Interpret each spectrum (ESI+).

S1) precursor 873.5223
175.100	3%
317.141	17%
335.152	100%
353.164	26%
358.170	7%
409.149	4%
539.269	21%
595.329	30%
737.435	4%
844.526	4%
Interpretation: No annotation. Retention time: 4308 s.

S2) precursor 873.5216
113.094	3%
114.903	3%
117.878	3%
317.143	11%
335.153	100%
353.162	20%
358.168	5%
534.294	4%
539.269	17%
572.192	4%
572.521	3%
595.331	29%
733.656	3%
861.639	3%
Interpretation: No annotation. Retention time: 4309 s.

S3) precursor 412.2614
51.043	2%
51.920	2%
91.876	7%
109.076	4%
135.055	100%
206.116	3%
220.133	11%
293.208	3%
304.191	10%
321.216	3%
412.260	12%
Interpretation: No confident match or formula. Retention time: 4311 s.

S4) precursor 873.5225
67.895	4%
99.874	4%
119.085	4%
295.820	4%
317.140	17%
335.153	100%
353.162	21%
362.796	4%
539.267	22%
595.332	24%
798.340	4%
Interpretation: Unknown. Retention time: 4311 s.

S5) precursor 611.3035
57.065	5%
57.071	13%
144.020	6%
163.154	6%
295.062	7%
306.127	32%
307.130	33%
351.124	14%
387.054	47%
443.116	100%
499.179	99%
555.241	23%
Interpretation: Unknown. Retention time: 4312 s.

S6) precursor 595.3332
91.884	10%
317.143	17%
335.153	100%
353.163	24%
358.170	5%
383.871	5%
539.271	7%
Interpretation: No annotation. Retention time: 4312 s.

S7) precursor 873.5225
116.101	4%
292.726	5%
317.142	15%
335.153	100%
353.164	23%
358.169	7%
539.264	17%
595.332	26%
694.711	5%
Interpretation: Not annotated. Retention time: 4312 s.

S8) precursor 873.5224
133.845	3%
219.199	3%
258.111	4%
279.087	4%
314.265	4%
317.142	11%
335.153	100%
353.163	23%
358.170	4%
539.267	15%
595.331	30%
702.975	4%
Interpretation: No confident match or formula. Retention time: 4314 s.

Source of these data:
Organism or sample type: Streptomyces coelicolor
MS platform: Diones UltiMate 3000
Preparation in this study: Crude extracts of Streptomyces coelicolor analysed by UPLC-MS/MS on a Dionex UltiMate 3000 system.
Project: Streptomyces data August 2019
Keywords: Streptomyces
Repository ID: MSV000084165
